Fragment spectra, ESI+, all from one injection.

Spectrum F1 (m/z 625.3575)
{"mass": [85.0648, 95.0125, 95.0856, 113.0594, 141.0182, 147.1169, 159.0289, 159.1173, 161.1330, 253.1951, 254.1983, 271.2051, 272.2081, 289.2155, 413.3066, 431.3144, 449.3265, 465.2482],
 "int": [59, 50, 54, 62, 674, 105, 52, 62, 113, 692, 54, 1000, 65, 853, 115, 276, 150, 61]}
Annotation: C33H53O11+; most likely C33H52O11 as [M+H]+. No structure assigned. It comes off at 5.2 min.
Peak formulas, by exact mass: 465.2482 C25H37O8+ (loss of C8H16O3); 449.3265 C27H45O5+ (loss of C6H8O6); 431.3144 C27H43O4+ (loss of C6H10O7); 413.3066 C27H41O3+; 289.2155 C19H29O2+; 271.2051 C19H27O+; 253.1951 C19H25+; 161.1330 C12H17+; 159.1173 C12H15+; 159.0289 C6H7O5+; 147.1169 C11H15+; 141.0182 C6H5O4+; 113.0594 C6H9O2+; 95.0856 C7H11+; 95.0125 C5H3O2+; 85.0648 C5H9O+

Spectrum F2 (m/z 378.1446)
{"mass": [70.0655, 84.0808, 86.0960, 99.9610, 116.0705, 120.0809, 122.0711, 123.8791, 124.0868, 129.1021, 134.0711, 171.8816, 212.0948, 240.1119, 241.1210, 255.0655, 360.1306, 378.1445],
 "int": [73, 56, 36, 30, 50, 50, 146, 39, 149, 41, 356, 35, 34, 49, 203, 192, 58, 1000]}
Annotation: Formula only (level 4): C21H19N3O4, [M+H]+. It comes off at 2.6 min.
Peak formulas, by exact mass: 378.1445 precursor; 255.0655 C15H11O4+ (loss of C6H9N3); 241.1210 C14H15N3O+•; 240.1119 C14H14N3O+ (loss of C7H6O3); 134.0711 C7H8N3+; 124.0868 C6H10N3+; 122.0711 C6H8N3+; 120.0809 C8H10N+; 116.0705 C5H10NO2+; 86.0960 C5H12N+; 84.0808 C5H10N+; 70.0655 C4H8N+

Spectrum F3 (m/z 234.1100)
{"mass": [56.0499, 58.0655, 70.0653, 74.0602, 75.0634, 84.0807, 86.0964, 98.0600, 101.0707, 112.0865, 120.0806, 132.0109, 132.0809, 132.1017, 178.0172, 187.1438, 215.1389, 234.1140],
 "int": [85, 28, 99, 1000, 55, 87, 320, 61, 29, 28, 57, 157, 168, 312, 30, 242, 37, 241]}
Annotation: Ion formula C11H17NNaO3+; adduct and structure open. Another ion of the same compound would help confirm this. It comes off at 0.5 min.
Peak formulas, by exact mass: 132.1017 C6H14NO2+ (loss of C5H3NaO); 132.0809 C9H10N+ (loss of C2H7NaO3); 120.0806 C8H10N+ (loss of C3H7NaO3); 98.0600 C5H8NO+ (loss of C6H9NaO2); 86.0964 C5H12N+ (loss of C6H5NaO3); 84.0807 C5H10N+ (loss of C6H7NaO3); 74.0602 C3H8NO+ (loss of C8H9NaO2); 70.0653 C4H8N+ (loss of C7H9NaO3); 56.0499 C3H6N+ (loss of C8H11NaO3)

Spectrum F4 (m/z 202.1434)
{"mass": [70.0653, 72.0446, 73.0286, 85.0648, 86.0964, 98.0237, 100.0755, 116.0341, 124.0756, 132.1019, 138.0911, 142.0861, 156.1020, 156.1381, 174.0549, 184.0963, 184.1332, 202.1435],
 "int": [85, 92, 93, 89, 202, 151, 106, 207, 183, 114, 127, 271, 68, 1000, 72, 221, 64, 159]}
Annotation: Level 3: related to the [M+H]+ ion of a known compound, CCC=CC(=O)NC(C(=O)O)C(C)C, with +H2 (+2.0157 Da). That gives C10H19NO3 ([M+H]+). The scaffold is a hypothesis. It comes off at 0.5 min.
Peak formulas, by exact mass: 202.1435 precursor; 184.1332 C10H18NO2+ (loss of H2O); 156.1381 C9H18NO+ (loss of CH2O2); 156.1020 C8H14NO2+ (loss of C2H6O); 142.0861 C7H12NO2+ (loss of C3H8O); 138.0911 C8H12NO+ (loss of C2H8O2); 124.0756 C7H10NO+ (loss of C3H10O2); 100.0755 C5H10NO+ (loss of C5H10O2); 98.0237 C4H4NO2+ (loss of C6H16O); 86.0964 C5H12N+ (loss of C5H8O3); 85.0648 C5H9O+ (loss of C5H11NO2); 70.0653 C4H8N+ (loss of C6H12O3)

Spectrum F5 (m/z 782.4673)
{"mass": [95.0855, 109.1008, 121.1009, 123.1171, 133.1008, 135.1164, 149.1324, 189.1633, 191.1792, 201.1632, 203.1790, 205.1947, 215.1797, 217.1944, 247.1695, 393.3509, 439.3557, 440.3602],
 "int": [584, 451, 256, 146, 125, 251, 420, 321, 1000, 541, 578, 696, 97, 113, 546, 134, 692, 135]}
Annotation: C41H68NO13+; most likely C41H64O13 as [M+NH4]+. No structure assigned. Likely class: Prenol lipids. It comes off at 5.7 min.
Candidates for C41H64O13 [M+NH4]+, with the chance of each: Narcissiflorine, CC1(C)CCC2(C(=O)O)CCC3(C)C(=CCC4C5(C)CCC(OC6OC(C(=O)O)C(OC7OC(CO)C(O)C7O)C(O)C6O)C(C)(C)C5CCC43C)C2C1: 0.16; Momordin Ic, CC1(C)CCC2(C(=O)O)CCC3(C)C(=CCC4C5(C)CCC(OC6OC(C(=O)O)C(O)C(OC7OCC(O)C(O)C7O)C6O)C(C)(C)C5CCC43C)C2C1: 0.11; other: 0.73
Peak formulas, by exact mass: 439.3557 C30H47O2+; 393.3509 C29H45+; 247.1695 C16H23O2+; 217.1944 C16H25+; 215.1797 C16H23+; 205.1947 C15H25+; 203.1790 C15H23+; 201.1632 C15H21+; 191.1792 C14H23+; 189.1633 C14H21+; 149.1324 C11H17+; 135.1164 C10H15+; 133.1008 C10H13+; 123.1171 C9H15+; 121.1009 C9H13+; 109.1008 C8H13+; 95.0855 C7H11+

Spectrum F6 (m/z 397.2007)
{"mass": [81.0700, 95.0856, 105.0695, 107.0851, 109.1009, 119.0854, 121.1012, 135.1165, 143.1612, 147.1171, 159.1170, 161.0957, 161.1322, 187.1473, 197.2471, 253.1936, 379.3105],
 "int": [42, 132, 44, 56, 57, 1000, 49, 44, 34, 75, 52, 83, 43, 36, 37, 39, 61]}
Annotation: Ion formula C24H29O5+; adduct and structure open. It comes off at 5.6 min.
Peak formulas, by exact mass: 161.1322 C12H17+; 161.0957 C11H13O+; 159.1170 C12H15+; 147.1171 C11H15+; 135.1165 C10H15+; 121.1012 C9H13+; 119.0854 C9H11+; 109.1009 C8H13+; 107.0851 C8H11+; 105.0695 C8H9+; 95.0856 C7H11+; 81.0700 C6H9+

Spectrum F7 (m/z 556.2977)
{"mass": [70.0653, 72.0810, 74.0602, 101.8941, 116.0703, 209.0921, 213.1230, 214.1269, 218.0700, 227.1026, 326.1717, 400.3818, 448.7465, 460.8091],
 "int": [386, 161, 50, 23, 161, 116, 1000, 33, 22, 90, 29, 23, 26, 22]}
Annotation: Ion formula C25H42N5O9+; adduct and structure open. It comes off at 2.3 min.
Peak formulas, by exact mass: 227.1026 C10H15N2O4+; 213.1230 C10H17N2O3+; 209.0921 C10H13N2O3+; 116.0703 C5H10NO2+; 74.0602 C3H8NO+; 72.0810 C4H10N+; 70.0653 C4H8N+

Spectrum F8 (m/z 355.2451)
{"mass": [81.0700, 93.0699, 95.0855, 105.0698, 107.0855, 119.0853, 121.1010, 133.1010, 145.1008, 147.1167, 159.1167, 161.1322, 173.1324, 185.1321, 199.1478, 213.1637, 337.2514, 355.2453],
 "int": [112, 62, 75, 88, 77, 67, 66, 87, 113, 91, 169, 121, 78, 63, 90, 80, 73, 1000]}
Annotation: Best formula C18H36O5 as [M+Na]+; not identified further. It comes off at 4.5 min.
Peak formulas, by exact mass: 355.2453 precursor; 213.1637 C16H21+ (loss of C2H15NaO5); 199.1478 C15H19+ (loss of C3H17NaO5); 185.1321 C14H17+ (loss of C4H19NaO5); 173.1324 C13H17+ (loss of C5H19NaO5); 161.1322 C12H17+ (loss of C6H19NaO5); 159.1167 C12H15+ (loss of C6H21NaO5); 147.1167 C11H15+; 145.1008 C11H13+; 133.1010 C10H13+; 121.1010 C9H13+; 119.0853 C9H11+; 107.0855 C8H11+; 105.0698 C8H9+; 95.0855 C7H11+; 93.0699 C7H9+; 81.0700 C6H9+

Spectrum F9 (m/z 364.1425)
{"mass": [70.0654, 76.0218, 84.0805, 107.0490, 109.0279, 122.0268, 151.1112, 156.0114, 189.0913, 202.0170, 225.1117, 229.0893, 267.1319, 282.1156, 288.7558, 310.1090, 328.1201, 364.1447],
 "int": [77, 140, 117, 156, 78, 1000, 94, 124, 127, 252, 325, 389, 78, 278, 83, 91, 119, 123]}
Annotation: C15H26NO7S+; most likely C15H25NO7S as [M+H]+. No structure assigned. Likely class: Carboxylic acids and derivatives. It comes off at 2.8 min.
Peak formulas, by exact mass: 364.1447 precursor; 328.1201 C15H22NO5S+ (loss of 2 H2O); 282.1156 C14H20NO3S+ (loss of CH6O4); 229.0893 C11H17O3S+ (loss of C4H9NO4); 225.1117 C12H17O4+ (loss of C3H9NO3S); 202.0170 C7H8NO4S+ (loss of C8H18O3); 189.0913 C12H13O2+ (loss of C3H13NO5S); 156.0114 C6H6NO2S+; 151.1112 C10H15O+; 122.0268 C3H8NO2S+; 109.0279 C6H5O2+; 107.0490 C7H7O+; 84.0805 C5H10N+; 76.0218 C2H6NS+; 70.0654 C4H8N+

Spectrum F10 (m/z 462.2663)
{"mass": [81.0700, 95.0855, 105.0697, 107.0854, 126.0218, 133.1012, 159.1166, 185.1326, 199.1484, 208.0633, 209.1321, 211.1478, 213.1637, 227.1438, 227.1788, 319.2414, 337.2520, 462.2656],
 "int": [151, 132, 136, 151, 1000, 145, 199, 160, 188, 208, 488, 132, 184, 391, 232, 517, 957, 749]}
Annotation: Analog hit: Taurocholic acid | CC(CCC(=O)NCCS(=O)(=O)O)C1CCC2C3C(O)CC4CC(O)CCC4(C)C3CC(O)C12C | [M+H-2H2O]+ | delta -18.0106 | -H2O. Ion formula C26H40NO4S+. The scaffold is a hypothesis. It comes off at 6.1 min.
Peak formulas, by exact mass: 462.2656 precursor; 337.2520 C24H33O+ (loss of C2H7NO3S); 319.2414 C24H31+ (loss of C2H9NO4S); 227.1788 C17H23+; 227.1438 C16H19O+; 213.1637 C16H21+; 211.1478 C16H19+; 209.1321 C16H17+; 208.0633 C7H14NO4S+; 199.1484 C15H19+; 185.1326 C14H17+; 159.1166 C12H15+; 133.1012 C10H13+; 126.0218 C2H8NO3S+; 107.0854 C8H11+; 105.0697 C8H9+; 95.0855 C7H11+; 81.0700 C6H9+

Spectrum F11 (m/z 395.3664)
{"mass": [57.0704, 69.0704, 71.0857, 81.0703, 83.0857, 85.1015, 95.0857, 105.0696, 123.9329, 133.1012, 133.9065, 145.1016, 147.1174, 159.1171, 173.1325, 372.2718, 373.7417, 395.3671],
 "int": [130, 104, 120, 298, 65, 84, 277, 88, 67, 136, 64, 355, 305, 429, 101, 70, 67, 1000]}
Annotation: Ion formula C29H47+; adduct and structure open. Likely class: Steroids and steroid derivatives. It comes off at 9.1 min.
Peak formulas, by exact mass: 395.3671 precursor; 173.1325 C13H17+; 159.1171 C12H15+; 147.1174 C11H15+; 145.1016 C11H13+; 133.1012 C10H13+; 105.0696 C8H9+; 95.0857 C7H11+; 85.1015 C6H13+; 83.0857 C6H11+; 81.0703 C6H9+; 71.0857 C5H11+; 69.0704 C5H9+; 57.0704 C4H9+

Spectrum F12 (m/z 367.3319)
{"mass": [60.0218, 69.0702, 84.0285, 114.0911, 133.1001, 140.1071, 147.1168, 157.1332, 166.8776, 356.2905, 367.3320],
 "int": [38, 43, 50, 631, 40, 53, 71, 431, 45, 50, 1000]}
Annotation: Ion formula C22H43N2O2+; adduct and structure open. Another ion of the same compound would help confirm this. It comes off at 6.9 min.
Peak formulas, by exact mass: 367.3320 precursor; 157.1332 C8H17N2O+; 147.1168 C11H15+; 140.1071 C8H14NO+; 133.1001 C10H13+; 114.0911 C6H12NO+; 69.0702 C5H9+

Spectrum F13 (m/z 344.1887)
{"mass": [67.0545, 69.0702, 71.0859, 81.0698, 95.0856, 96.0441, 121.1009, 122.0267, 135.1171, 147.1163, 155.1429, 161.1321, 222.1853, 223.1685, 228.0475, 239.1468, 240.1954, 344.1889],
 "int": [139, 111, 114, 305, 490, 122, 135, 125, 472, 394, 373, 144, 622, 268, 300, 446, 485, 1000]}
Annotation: Ion formula C17H30NO4S+; adduct and structure open. It comes off at 4.8 min.
Peak formulas, by exact mass: 344.1889 precursor; 240.1954 C14H26NO2+ (loss of C3H4O2S); 239.1468 C14H23OS+ (loss of C3H7NO3); 223.1685 C14H23O2+ (loss of C3H7NO2S); 222.1853 C14H24NO+ (loss of C3H6O3S); 161.1321 C12H17+ (loss of C5H13NO4S); 155.1429 C10H19O+ (loss of C7H11NO3S); 147.1163 C11H15+ (loss of C6H15NO4S); 135.1171 C10H15+; 122.0267 C3H8NO2S+; 121.1009 C9H13+; 96.0441 C5H6NO+; 95.0856 C7H11+; 81.0698 C6H9+; 71.0859 C5H11+; 69.0702 C5H9+; 67.0545 C5H7+

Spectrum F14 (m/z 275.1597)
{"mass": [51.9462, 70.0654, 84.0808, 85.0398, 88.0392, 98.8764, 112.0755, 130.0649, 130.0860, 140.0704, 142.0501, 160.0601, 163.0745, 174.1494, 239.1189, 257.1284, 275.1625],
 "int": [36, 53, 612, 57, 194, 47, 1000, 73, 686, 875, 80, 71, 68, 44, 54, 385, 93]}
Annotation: Ion formula C12H23N2O5+; adduct and structure open. Likely class: Carboxylic acids and derivatives. It comes off at 2.5 min.
Peak formulas, by exact mass: 275.1625 precursor; 174.1494 C9H20NO2+ (loss of C3H3NO3); 163.0745 C10H11O2+ (loss of C2H12N2O3); 160.0601 C6H10NO4+ (loss of C6H13NO); 142.0501 C6H8NO3+ (loss of C6H15NO2); 140.0704 C7H10NO2+ (loss of C5H13NO3); 130.0860 C6H12NO2+ (loss of C6H11NO3); 130.0649 C9H8N+ (loss of C3H15NO5); 112.0755 C6H10NO+ (loss of C6H13NO4); 88.0392 C3H6NO2+ (loss of C9H17NO3); 85.0398 C3H5N2O+ (loss of C9H18O4); 84.0808 C5H10N+ (loss of C7H13NO5); 70.0654 C4H8N+

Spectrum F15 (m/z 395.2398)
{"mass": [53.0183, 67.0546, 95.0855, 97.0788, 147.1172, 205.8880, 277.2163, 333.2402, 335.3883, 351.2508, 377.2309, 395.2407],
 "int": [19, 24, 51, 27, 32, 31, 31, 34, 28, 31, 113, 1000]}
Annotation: Ion formula C20H36NaO6+; adduct and structure open. It comes off at 3.8 min.
Peak formulas, by exact mass: 395.2407 precursor; 377.2309 C20H34NaO5+ (loss of H2O); 351.2508 C19H36NaO4+ (loss of CO2); 333.2402 C19H34NaO3+ (loss of CH2O3); 277.2163 C18H29O2+ (loss of C2H7NaO4); 147.1172 C11H15+; 95.0855 C7H11+; 67.0546 C5H7+

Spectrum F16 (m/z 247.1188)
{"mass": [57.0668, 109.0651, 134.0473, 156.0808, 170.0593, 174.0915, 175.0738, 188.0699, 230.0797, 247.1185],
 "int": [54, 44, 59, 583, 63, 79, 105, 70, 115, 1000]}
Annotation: Formula only (level 4): ion C12H15N4O2+; adduct uncertain. It comes off at 1.5 min.
Peak formulas, by exact mass: 247.1185 precursor; 188.0699 C11H10NO2+ (loss of CH5N3); 175.0738 C9H9N3O+•; 174.0915 C11H12NO+ (loss of CH3N3O); 170.0593 C11H8NO+ (loss of CH7N3O); 156.0808 C11H10N+ (loss of CH5N3O2); 134.0473 C7H6N2O+•; 109.0651 C7H9O+ (loss of C5H6N4O)

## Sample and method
Source: Mus musculus
Instrument: Q Exactive
Treatment: MV
Material: stool
Extract: methanol-water (1:1)
Latitude and longitude as deposited: 42.06 N, 87.67 W
Time: necropsy
Sleep: sleep deprivation
Strain: C57BL/6N
Method: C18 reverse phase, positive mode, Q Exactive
Project: ONR Primary - Stool
